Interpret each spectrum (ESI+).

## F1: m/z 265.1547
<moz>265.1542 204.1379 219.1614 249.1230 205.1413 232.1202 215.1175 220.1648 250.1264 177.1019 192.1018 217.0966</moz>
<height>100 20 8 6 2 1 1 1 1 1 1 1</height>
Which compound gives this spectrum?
The ion is C14H21N2O3+. Estimated probability 0.91. Observed at 8.5 min.
Fragment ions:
  204.1379 C13H18NO+ loss of CH3NO2
  215.1175 C13H15N2O+ loss of CH6O2
  249.1230 C13H17N2O3+ loss of CH4
  265.1542 C14H21N2O3+ (precursor)

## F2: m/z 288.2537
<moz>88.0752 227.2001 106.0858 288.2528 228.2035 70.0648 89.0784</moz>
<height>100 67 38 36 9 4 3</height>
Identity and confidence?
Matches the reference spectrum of Lauryl diethanolamide. Formula C16H33NO3, ion [M+H]+, structure CCCCCCCCCCCC(=O)N(CCO)CCO. Chain isomers are possible. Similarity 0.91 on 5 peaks. Observed at 8.6 min.
Fragment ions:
  70.0648 C4H8N+
  88.0752 C4H10NO+
  106.0858 C4H12NO2+
  227.2001 C14H27O2+ loss of C2H7NO
  288.2528 C16H34NO3+ (precursor)

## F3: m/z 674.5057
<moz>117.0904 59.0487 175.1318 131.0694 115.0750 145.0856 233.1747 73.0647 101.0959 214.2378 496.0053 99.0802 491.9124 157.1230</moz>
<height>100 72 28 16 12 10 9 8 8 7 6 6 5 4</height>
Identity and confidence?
[M+NH4]+ of C33H68O12: PPG (11), CC(O)COC(C)COC(C)COC(C)COC(C)COC(C)COC(C)COC(C)COC(C)COC(C)COC(C)CO. Likely class: Organooxygen compounds. Estimated probability 0.90. Observed at 8.7 min.
Candidates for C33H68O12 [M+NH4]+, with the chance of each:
  PPG (11), CC(O)COC(C)COC(C)COC(C)COC(C)COC(C)COC(C)COC(C)COC(C)COC(C)COC(C)CO, p=90%
  none of these, p=10%
Fragment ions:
  59.0487 C3H7O+
  73.0647 C4H9O+
  99.0802 C6H11O+
  101.0959 C6H13O+
  115.0750 C6H11O2+
  117.0904 C6H13O2+
  131.0694 C6H11O3+
  145.0856 C7H13O3+
  175.1318 C9H19O3+
  233.1747 C12H25O4+

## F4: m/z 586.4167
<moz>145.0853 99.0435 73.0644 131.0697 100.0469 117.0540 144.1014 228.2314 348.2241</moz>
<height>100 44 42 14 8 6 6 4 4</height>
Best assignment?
The ion is C28H60NO11+. Estimated probability 0.99. Observed at 8.8 min.
Fragment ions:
  73.0644 C4H9O+
  99.0435 C5H7O2+
  117.0540 C5H9O3+
  131.0697 C6H11O3+
  145.0853 C7H13O3+
  228.2314 C14H30NO+

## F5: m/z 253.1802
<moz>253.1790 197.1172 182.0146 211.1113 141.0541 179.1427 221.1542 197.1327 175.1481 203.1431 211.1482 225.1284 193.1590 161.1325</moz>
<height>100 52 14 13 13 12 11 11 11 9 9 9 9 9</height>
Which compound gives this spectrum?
The ion is C15H25O3+. Estimated probability 0.99. Observed at 8.9 min.
Fragment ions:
  141.0541 C7H9O3+
  161.1325 C12H17+ loss of C3H8O3
  175.1481 C13H19+ loss of C2H6O3
  179.1427 C12H19O+ loss of C3H6O2
  197.1172 C11H17O3+ loss of C4H8
  203.1431 C14H19O+ loss of CH6O2
  253.1790 C15H25O3+ (precursor)

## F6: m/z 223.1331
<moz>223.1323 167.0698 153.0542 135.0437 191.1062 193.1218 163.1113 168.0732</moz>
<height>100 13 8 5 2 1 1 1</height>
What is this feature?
The ion is C13H19O3+. Estimated probability 0.99. Observed at 9.1 min.
Fragment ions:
  135.0437 C8H7O2+ loss of C5H12O
  153.0542 C8H9O3+ loss of C5H10
  163.1113 C11H15O+ loss of C2H4O2
  167.0698 C9H11O3+ loss of C4H8
  191.1062 C12H15O2+ loss of CH4O
  193.1218 C12H17O2+ loss of CH2O
  223.1323 C13H19O3+ (precursor)

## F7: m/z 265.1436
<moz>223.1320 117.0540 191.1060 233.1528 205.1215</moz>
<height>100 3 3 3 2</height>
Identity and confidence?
The ion is C15H21O4+. Estimated probability 1.00. Observed at 9.1 min.
Fragment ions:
  223.1320 C13H19O3+ loss of C2H2O

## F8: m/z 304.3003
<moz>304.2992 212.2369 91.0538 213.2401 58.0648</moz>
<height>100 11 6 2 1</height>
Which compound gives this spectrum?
Benzododecinium, CCCCCCCCCCCC[N+](C)(C)Cc1ccccc1 or a close isomer (C21H38N, [M]+). Likely class: Benzene and substituted derivatives. Estimated probability 0.96. Observed at 9.1 min.
Candidates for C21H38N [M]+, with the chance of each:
  Benzododecinium, CCCCCCCCCCCC[N+](C)(C)Cc1ccccc1, p=96%
  none of these, p=4%
Fragment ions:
  58.0648 C3H8N+
  91.0538 C7H7+
  212.2369 C14H30N+ loss of C7H8
  304.2992 C21H38N+ (precursor)

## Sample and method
Source given for the study: environmental samples
Mass spectrometer: LTQ Orbitrap Elite
Material: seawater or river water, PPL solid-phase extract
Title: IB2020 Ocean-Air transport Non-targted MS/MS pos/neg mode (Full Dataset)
